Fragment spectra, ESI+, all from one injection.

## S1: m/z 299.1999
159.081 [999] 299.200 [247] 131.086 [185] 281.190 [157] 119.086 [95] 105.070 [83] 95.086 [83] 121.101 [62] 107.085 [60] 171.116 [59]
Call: The ion is C20H27O2+. Estimated probability 1.00. Retention time: 3.3 min.
Annotated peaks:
- 299.200 = C20H27O2+ (precursor)
- 281.190 = C20H25O+ (loss of H2O)
- 171.116 = C13H15+
- 159.081 = C11H11O+
- 131.086 = C10H11+
- 121.101 = C9H13+
- 119.086 = C9H11+
- 107.085 = C8H11+
- 105.070 = C8H9+
- 95.086 = C7H11+

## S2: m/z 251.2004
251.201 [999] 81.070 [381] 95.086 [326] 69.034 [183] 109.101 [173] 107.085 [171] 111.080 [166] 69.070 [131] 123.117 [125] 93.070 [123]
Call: The ion is C16H27O2+. Likely class: Fatty Acyls. Estimated probability 1.00. Retention time: 3.8 min.
Annotated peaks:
- 251.201 = C16H27O2+ (precursor)
- 123.117 = C9H15+
- 111.080 = C7H11O+
- 109.101 = C8H13+
- 107.085 = C8H11+
- 95.086 = C7H11+
- 93.070 = C7H9+
- 81.070 = C6H9+
- 69.070 = C5H9+
- 69.034 = C4H5O+

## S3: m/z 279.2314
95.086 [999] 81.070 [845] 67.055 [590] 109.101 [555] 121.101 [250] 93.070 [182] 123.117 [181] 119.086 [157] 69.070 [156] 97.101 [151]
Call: The ion is C18H31O2+. Likely class: Fatty Acyls. Estimated probability 1.00. Retention time: 3.4 min.
Annotated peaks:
- 123.117 = C9H15+
- 121.101 = C9H13+
- 119.086 = C9H11+
- 109.101 = C8H13+
- 97.101 = C7H13+
- 95.086 = C7H11+
- 93.070 = C7H9+
- 81.070 = C6H9+
- 69.070 = C5H9+
- 67.055 = C5H7+

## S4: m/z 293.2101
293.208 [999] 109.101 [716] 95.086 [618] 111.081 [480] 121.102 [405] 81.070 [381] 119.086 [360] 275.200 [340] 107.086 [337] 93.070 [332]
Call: The ion is C18H29O3+. Estimated probability 1.00. Retention time: 3.6 min.
Annotated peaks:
- 293.208 = C18H29O3+ (precursor)
- 275.200 = C18H27O2+ (loss of H2O)
- 121.102 = C9H13+
- 119.086 = C9H11+
- 111.081 = C7H11O+
- 109.101 = C8H13+
- 107.086 = C8H11+
- 95.086 = C7H11+
- 93.070 = C7H9+
- 81.070 = C6H9+

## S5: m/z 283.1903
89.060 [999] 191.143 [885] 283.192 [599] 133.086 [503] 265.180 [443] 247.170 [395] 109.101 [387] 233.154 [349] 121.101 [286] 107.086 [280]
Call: Likely formula C16H26O4 ([M+H]+, ion C16H27O4+). Estimated probability 0.92. Retention time: 3.4 min.
Annotated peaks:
- 283.192 = C16H27O4+ (precursor)
- 265.180 = C16H25O3+ (loss of H2O)
- 247.170 = C16H23O2+ (loss of 2 H2O)
- 233.154 = C15H21O2+ (loss of CH6O2)
- 191.143 = C13H19O+ (loss of C3H8O3)
- 121.101 = C9H13+
- 109.101 = C8H13+
- 107.086 = C8H11+

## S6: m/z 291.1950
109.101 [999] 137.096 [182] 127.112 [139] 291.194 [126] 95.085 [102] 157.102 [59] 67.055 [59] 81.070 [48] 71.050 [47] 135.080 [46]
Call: The ion is C18H27O3+. Estimated probability 1.00. Retention time: 3.6 min.
Annotated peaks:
- 291.194 = C18H27O3+ (precursor)
- 157.102 = C12H13+
- 137.096 = C9H13O+
- 135.080 = C9H11O+
- 127.112 = C8H15O+
- 109.101 = C8H13+
- 95.085 = C7H11+
- 81.070 = C6H9+
- 71.050 = C4H7O+
- 67.055 = C5H7+

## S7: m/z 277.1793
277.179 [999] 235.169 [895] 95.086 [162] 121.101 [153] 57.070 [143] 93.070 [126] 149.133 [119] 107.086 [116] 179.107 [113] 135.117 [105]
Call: The ion is C17H25O3+. Estimated probability 1.00. Retention time: 3.6 min.
Annotated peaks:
- 277.179 = C17H25O3+ (precursor)
- 235.169 = C15H23O2+ (loss of C2H2O)
- 179.107 = C11H15O2+ (loss of C6H10O)
- 149.133 = C11H17+
- 135.117 = C10H15+
- 121.101 = C9H13+
- 107.086 = C8H11+
- 95.086 = C7H11+
- 93.070 = C7H9+
- 57.070 = C4H9+

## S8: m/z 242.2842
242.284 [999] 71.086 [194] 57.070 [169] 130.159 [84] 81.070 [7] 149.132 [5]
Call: The ion is C16H36N+. Likely class: Organonitrogen compounds. Estimated probability 1.00. Retention time: 3.7 min.
Annotated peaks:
- 242.284 = C16H36N+ (precursor)
- 130.159 = C8H20N+
- 71.086 = C5H11+
- 57.070 = C4H9+

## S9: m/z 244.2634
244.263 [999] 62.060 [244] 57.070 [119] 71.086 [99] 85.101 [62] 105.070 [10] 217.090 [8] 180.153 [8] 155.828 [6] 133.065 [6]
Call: The ion is C15H34NO+. Estimated probability 1.00. Retention time: 3.7 min.
Annotated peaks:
- 244.263 = C15H34NO+ (precursor)
- 85.101 = C6H13+
- 71.086 = C5H11+
- 62.060 = C2H8NO+
- 57.070 = C4H9+

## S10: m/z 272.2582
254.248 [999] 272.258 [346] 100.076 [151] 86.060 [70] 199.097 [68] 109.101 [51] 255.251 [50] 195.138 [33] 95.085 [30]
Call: Likely formula C16H33NO2 ([M+H]+, ion C16H34NO2+). Estimated probability 0.80. Retention time: 3.6 min.
Annotated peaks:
- 272.258 = C16H34NO2+ (precursor)
- 254.248 = C16H32NO+ (loss of H2O)
- 109.101 = C8H13+
- 100.076 = C5H10NO+
- 86.060 = C4H8NO+
Structure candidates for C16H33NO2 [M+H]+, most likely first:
- CCCCCCCCCCCCN1CCOC(O)C1 (in silico) 0.11
- not listed 0.89

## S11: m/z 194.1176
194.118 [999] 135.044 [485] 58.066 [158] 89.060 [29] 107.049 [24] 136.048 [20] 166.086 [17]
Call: Likely formula C11H16NO2 ([M]+, ion C11H16NO2+). Estimated probability 0.88. Retention time: 3.7 min.
Annotated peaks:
- 194.118 = C11H16NO2+ (precursor)
- 135.044 = C8H7O2+ (loss of C3H9N)
- 107.049 = C7H7O+ (loss of C4H9NO)
- 58.066 = C3H8N+
Structure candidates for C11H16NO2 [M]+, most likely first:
- (4-carboxyphenyl)methyl-trimethylazanium, C[N+](C)(C)Cc1ccc(C(=O)O)cc1 0.57
- (3-carboxyphenyl)methyl-trimethylazanium, C[N+](C)(C)Cc1cccc(C(=O)O)c1 0.06
- not listed 0.37

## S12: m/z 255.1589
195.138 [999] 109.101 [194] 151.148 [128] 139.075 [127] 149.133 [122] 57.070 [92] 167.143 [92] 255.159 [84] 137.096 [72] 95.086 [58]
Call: The ion is C14H23O4+. Estimated probability 0.99. Retention time: 3.4 min.
Annotated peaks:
- 255.159 = C14H23O4+ (precursor)
- 195.138 = C12H19O2+ (loss of C2H4O2)
- 167.143 = C11H19O+ (loss of C3H4O3)
- 151.148 = C11H19+
- 149.133 = C11H17+
- 139.075 = C8H11O2+
- 137.096 = C9H13O+
- 109.101 = C8H13+
- 95.086 = C7H11+
- 57.070 = C4H9+

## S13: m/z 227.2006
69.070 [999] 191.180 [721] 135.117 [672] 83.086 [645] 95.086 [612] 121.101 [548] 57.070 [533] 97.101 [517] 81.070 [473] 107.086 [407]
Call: The ion is C14H27O2+. Estimated probability 1.00. Retention time: 3.8 min.
Annotated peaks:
- 191.180 = C14H23+ (loss of 2 H2O)
- 121.101 = C9H13+
- 107.086 = C8H11+
- 97.101 = C7H13+
- 95.086 = C7H11+
- 83.086 = C6H11+
- 81.070 = C6H9+
- 69.070 = C5H9+
- 57.070 = C4H9+

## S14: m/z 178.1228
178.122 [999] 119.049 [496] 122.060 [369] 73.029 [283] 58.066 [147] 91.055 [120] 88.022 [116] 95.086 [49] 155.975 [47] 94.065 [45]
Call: The ion is C11H16NO+. Estimated probability 1.00. Retention time: 3.4 min.
Annotated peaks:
- 178.122 = C11H16NO+ (precursor)
- 122.060 = C7H8NO+ (loss of C4H8)
- 119.049 = C8H7O+ (loss of C3H9N)
- 95.086 = C7H11+ (loss of C4H5NO)
- 94.065 = C6H8N+ (loss of C5H8O)
- 91.055 = C7H7+ (loss of C4H9NO)
- 58.066 = C3H8N+
Structure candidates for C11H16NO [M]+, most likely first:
- trimethyl(phenacyl)azanium, C[N+](C)(C)CC(=O)c1ccccc1 0.40
- (2-formylphenyl)methyl-trimethylazanium, C[N+](C)(C)Cc1ccccc1C=O 0.14
- (3-formylphenyl)methyl-trimethylazanium, C[N+](C)(C)Cc1cccc(C=O)c1 0.10
- (4-formylphenyl)methyl-trimethylazanium, C[N+](C)(C)Cc1ccc(C=O)cc1 0.03
- not listed 0.33

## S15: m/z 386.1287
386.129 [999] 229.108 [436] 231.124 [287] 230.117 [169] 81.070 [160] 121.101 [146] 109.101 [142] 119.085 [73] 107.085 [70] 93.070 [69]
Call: Likely formula C18H19N5O3S ([M+H]+, ion C18H20N5O3S+). Estimated probability 0.91. Retention time: 3.6 min.
Annotated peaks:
- 386.129 = C18H20N5O3S+ (precursor)
- 231.124 = C12H15N4O+
- 229.108 = C12H13N4O+
- 121.101 = C9H13+
- 119.085 = C9H11+
- 109.101 = C8H13+
- 107.085 = C8H11+
- 93.070 = C7H9+
- 81.070 = C6H9+
Structure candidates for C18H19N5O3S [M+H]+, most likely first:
- Nc1ccc(S(=O)(=O)Nc2nc3ccccc3nc2N2CCOCC2)cc1 0.16
- not listed 0.84

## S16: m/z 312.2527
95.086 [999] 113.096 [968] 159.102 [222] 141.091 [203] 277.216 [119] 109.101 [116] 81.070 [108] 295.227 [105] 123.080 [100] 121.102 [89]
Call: The ion is C18H34NO3+. Estimated probability 0.98. Retention time: 3.7 min.
Annotated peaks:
- 295.227 = C18H31O3+ (loss of NH3)
- 277.216 = C18H29O2+ (loss of H2O + NH3)
- 159.102 = C8H15O3+
- 141.091 = C8H13O2+
- 123.080 = C8H11O+
- 121.102 = C9H13+
- 113.096 = C7H13O+
- 109.101 = C8H13+
- 95.086 = C7H11+
- 81.070 = C6H9+

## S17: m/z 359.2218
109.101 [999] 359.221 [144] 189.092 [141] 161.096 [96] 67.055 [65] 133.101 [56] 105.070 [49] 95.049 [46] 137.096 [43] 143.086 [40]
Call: The ion is C22H31O4+. Estimated probability 1.00. Retention time: 3.5 min.
Annotated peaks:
- 359.221 = C22H31O4+ (precursor)
- 189.092 = C12H13O2+
- 161.096 = C11H13O+
- 137.096 = C9H13O+
- 133.101 = C10H13+
- 109.101 = C8H13+
- 105.070 = C8H9+
- 95.049 = C6H7O+
- 67.055 = C5H7+

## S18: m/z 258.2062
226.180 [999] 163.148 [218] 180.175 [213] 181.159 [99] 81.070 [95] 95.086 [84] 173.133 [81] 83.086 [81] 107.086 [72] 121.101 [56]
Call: Likely formula C14H27NO3 ([M+H]+, ion C14H28NO3+). Likely class: Fatty Acyls. Estimated probability 0.99. Retention time: 3.6 min.
Annotated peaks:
- 226.180 = C13H24NO2+ (loss of CH4O)
- 181.159 = C12H21O+ (loss of C2H7NO2)
- 180.175 = C12H22N+ (loss of C2H6O3)
- 173.133 = C13H17+ (loss of CH11NO3)
- 163.148 = C12H19+ (loss of C2H9NO3)
- 121.101 = C9H13+
- 107.086 = C8H11+
- 95.086 = C7H11+
- 83.086 = C6H11+
- 81.070 = C6H9+
Structure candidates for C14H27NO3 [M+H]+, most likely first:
- COC(=O)CCCCCCCCCCCC(N)=O (in silico) 0.09
- 14-amino-14-oxotetradecanoic acid, NC(=O)CCCCCCCCCCCCC(=O)O (in silico) 0.03
- not listed 0.88

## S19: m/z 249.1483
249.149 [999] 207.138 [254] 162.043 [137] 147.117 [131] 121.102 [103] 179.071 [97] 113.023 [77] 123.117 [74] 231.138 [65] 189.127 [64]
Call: The ion is C15H21O3+. Estimated probability 1.00. Retention time: 3.5 min.
Annotated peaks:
- 249.149 = C15H21O3+ (precursor)
- 231.138 = C15H19O2+ (loss of H2O)
- 207.138 = C13H19O2+ (loss of C2H2O)
- 189.127 = C13H17O+ (loss of C2H4O2)
- 179.071 = C10H11O3+ (loss of C5H10)
- 147.117 = C11H15+
- 123.117 = C9H15+
- 121.102 = C9H13+
- 113.023 = C5H5O3+

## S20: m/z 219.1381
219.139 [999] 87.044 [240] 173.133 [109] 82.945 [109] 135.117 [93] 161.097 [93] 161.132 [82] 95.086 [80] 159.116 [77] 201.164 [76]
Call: The ion is C14H19O2+. Estimated probability 0.99. Retention time: 3.7 min.
Annotated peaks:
- 219.139 = C14H19O2+ (precursor)
- 173.133 = C13H17+ (loss of CH2O2)
- 161.132 = C12H17+ (loss of C2H2O2)
- 161.097 = C11H13O+ (loss of C3H6O)
- 159.116 = C12H15+ (loss of C2H4O2)
- 135.117 = C10H15+ (loss of C4H4O2)
- 95.086 = C7H11+
- 87.044 = C4H7O2+

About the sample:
Source given for the study: environmental samples
Acquired on: Q Exactive
Preparation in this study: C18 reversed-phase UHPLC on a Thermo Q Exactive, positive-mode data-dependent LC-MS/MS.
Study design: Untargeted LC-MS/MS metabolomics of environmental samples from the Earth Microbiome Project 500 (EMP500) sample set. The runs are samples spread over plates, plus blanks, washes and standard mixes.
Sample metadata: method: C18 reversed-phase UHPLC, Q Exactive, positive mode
Project: EMP 500 Metabolomics
